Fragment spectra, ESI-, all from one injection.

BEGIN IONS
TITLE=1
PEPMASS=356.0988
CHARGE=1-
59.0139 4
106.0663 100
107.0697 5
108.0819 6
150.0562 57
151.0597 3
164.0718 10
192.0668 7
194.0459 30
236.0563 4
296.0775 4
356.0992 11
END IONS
Likely formula C15H19NO9 ([M-H]-, ion C15H18NO9-). Likely class: Pyridines and derivatives. Confidence 0.98. Energy setting: 27.5.
Peaks:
356.0992 = C15H18NO9- (precursor)
236.0563 = C11H10NO5-
194.0459 = C9H8NO4-
192.0668 = C10H10NO3-
164.0718 = C9H10NO2-
150.0562 = C8H8NO2-
108.0819 = C7H10N-
106.0663 = C7H8N-

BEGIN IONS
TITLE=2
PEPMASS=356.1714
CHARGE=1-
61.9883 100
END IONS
Composition C17H26NO7-; not identified further. Confidence 0.91. Energy setting: 27.5.

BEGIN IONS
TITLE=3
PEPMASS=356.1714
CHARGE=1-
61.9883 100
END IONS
Composition C17H26NO7-; not identified further. Confidence 0.90. Energy setting: 27.5.

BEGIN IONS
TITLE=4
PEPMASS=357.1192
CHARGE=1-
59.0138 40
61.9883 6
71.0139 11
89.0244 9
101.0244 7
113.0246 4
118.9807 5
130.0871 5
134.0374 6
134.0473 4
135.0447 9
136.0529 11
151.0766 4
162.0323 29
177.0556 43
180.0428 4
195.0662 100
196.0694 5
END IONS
Likely formula C16H22O9 ([M-H]-, ion C16H21O9-). Confidence 0.97. Energy setting: 27.5.
Peaks:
195.0662 = C10H11O4-
177.0556 = C10H9O3-
162.0323 = C9H6O3-•
136.0529 = C8H8O2-•
135.0447 = C8H7O2-
113.0246 = C5H5O3-
101.0244 = C4H5O3-
89.0244 = C3H5O3-
71.0139 = C3H3O2-
59.0138 = C2H3O2-
Structure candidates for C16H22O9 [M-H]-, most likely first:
COc1cc(C(=O)C(C)OC2OC(CO)C(O)C(O)C2O)ccc1O (in silico), p=0.13
other, p=0.87

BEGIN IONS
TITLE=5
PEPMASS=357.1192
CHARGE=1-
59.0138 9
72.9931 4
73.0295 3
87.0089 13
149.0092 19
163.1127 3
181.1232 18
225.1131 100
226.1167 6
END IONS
Likely formula C16H22O9 ([M-H]-, ion C16H21O9-). Confidence 0.97. Energy setting: 27.5.
Peaks:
225.1131 = C12H17O4-
181.1232 = C11H17O2-
149.0092 = C4H5O6-
87.0089 = C3H3O3-
59.0138 = C2H3O2-

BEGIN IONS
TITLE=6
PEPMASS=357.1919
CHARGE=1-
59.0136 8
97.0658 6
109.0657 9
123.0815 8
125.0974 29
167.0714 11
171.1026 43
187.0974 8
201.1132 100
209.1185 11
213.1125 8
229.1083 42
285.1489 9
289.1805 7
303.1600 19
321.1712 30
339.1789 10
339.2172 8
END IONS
Likely formula C18H30O7 ([M-H]-, ion C18H29O7-). Confidence 0.97. Energy setting: 27.5.
Peaks:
321.1712 = C18H25O5- (loss of 2 H2O)
303.1600 = C18H23O4- (loss of 3 H2O)
229.1083 = C11H17O5-
209.1185 = C12H17O3-
201.1132 = C10H17O4-
187.0974 = C9H15O4-
171.1026 = C9H15O3-
167.0714 = C9H11O3-
125.0974 = C8H13O-
123.0815 = C8H11O-
109.0657 = C7H9O-
97.0658 = C6H9O-
59.0136 = C2H3O2-

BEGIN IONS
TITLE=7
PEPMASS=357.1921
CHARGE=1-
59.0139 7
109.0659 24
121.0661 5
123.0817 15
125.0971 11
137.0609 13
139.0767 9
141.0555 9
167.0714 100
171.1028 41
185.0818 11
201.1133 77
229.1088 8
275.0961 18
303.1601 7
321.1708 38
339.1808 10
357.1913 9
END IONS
Likely formula C18H30O7 ([M-H]-, ion C18H29O7-). Confidence 0.99. Energy setting: 27.5.
Peaks:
357.1913 = C18H29O7- (precursor)
339.1808 = C18H27O6- (loss of H2O)
321.1708 = C18H25O5- (loss of 2 H2O)
303.1601 = C18H23O4- (loss of 3 H2O)
229.1088 = C11H17O5-
201.1133 = C10H17O4-
185.0818 = C9H13O4-
171.1028 = C9H15O3-
167.0714 = C9H11O3-
141.0555 = C7H9O3-
139.0767 = C8H11O2-
137.0609 = C8H9O2-
125.0971 = C8H13O-
123.0817 = C8H11O-
121.0661 = C8H9O-
109.0659 = C7H9O-
59.0139 = C2H3O2-

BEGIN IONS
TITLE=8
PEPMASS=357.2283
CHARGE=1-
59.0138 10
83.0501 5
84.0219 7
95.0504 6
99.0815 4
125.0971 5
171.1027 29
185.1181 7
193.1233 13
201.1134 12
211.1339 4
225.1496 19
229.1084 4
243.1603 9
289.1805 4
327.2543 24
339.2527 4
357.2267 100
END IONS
Composition C19H33O6-; not identified further. Confidence 1.00. Energy setting: 27.5.
Peaks:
357.2267 = C19H33O6- (precursor)
289.1805 = C18H25O3- (loss of CH8O3)
243.1603 = C13H23O4-
229.1084 = C11H17O5-
225.1496 = C13H21O3-
211.1339 = C12H19O3-
201.1134 = C10H17O4-
193.1233 = C12H17O2-
185.1181 = C10H17O3-
171.1027 = C9H15O3-
125.0971 = C8H13O-
99.0815 = C6H11O-
95.0504 = C6H7O-
83.0501 = C5H7O-
59.0138 = C2H3O2-

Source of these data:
Study organism: Sagittaria trifolia
Instrument: Q Exactive
Data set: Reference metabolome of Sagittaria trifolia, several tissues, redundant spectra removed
